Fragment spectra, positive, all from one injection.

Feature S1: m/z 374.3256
- 55.057:39
- 69.072:58
- 95.085:53 C7H11+
- 97.101:61 C7H13+
- 121.101:122 C9H13+
- 123.116:48 C9H15+
- 135.117:195 C10H15+
- 149.132:144 C11H17+
- 151.147:46 C11H19+
- 163.145:54
- 165.164:39
- 191.179:34
- 247.242:409 C18H31+
- 265.253:710 C18H33O+
- 283.265:92 C18H35O2+ loss of C3H9NO2
- 339.288:999 C21H39O3+ loss of H2O + NH3
- 357.300:979 C21H41O4+ loss of NH3
- 374.324:117 C21H44NO4+ precursor
Call: Ion formula C21H44NO4+; adduct and structure open. Class: Glycerolipids. (p = 1.00). Eluted at 3.0 min.

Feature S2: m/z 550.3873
- 125.000:23
- 184.073:599 C5H15NO4P+
- 506.364:27 C26H53NO6P+ loss of C2H4O
- 509.369:22
- 526.376:82
- 527.379:187
- 528.383:132
- 532.376:40 C28H55NO6P+ loss of H2O
- 533.283:31
- 550.386:999 C28H57NO7P+ precursor
Call: C28H57NO7P+; most likely C28H56NO7P as [M+H]+. No structure assigned. (p = 0.99). Eluted at 2.4 min.

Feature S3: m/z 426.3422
- 89.059:46 C4H9O2+
- 101.060:37 C5H9O2+
- 133.087:114 C6H13O3+
- 177.111:62
- 215.201:39 C13H27O2+
- 239.153:26
- 283.175:223 C12H27O7+
- 409.161:41
- 409.281:117
- 409.314:835 C21H45O7+ loss of NH3
- 426.342:999 C21H48NO7+ precursor
Call: C21H48NO7+; most likely C21H44O7 as [M+NH4]+. No structure assigned. Class: Organooxygen compounds. (p = 0.96). Eluted at 1.0 min.
Chance of each structure for C21H44O7 [M+NH4]+: CCCCCCCCCOCCOCCOCCOCCOCCOCCO, p=0.43; something else, p=0.57

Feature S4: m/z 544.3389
- 104.107:31 C5H14NO+
- 125.000:9 C2H6O4P+
- 146.982:6
- 184.073:204 C5H15NO4P+
- 313.273:21 C19H37O3+
- 459.248:56 C23H40O7P+ loss of C5H11N
- 485.258:8
- 518.321:107 C26H49NO7P+ loss of C2H2
- 526.329:59 C28H49NO6P+ loss of H2O
- 544.340:999 C28H51NO7P+ precursor
Call: C28H51NO7P+; most likely C28H50NO7P as [M+H]+. No structure assigned. Class: Glycerophospholipids. (p = 0.94). Eluted at 1.5 min.

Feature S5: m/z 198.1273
- 114.030:22
- 115.055:44 C9H7+ loss of C5H9N
- 127.086:17
- 129.066:46
- 130.065:23 C9H8N+ loss of C5H8
- 135.091:24
- 141.070:12
- 142.062:27
- 142.068:12
- 143.073:49
- 154.067:41
- 156.081:105 C11H10N+ loss of C3H6
- 161.045:26
- 165.069:20
- 167.073:307
- 168.081:107 C12H10N+ loss of C2H6
- 182.095:358 C13H12N+ loss of CH4
- 198.127:999 C14H16N+ precursor
Call: C14H16N+; most likely C14H15N as [M+H]+. No structure assigned. (p = 0.80). Eluted at 1.1 min.

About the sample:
Sample origin: Mus musculus
Treatment: maternal Mediterranean diet plus BPA
Material: plasma
Time: 10 months
Data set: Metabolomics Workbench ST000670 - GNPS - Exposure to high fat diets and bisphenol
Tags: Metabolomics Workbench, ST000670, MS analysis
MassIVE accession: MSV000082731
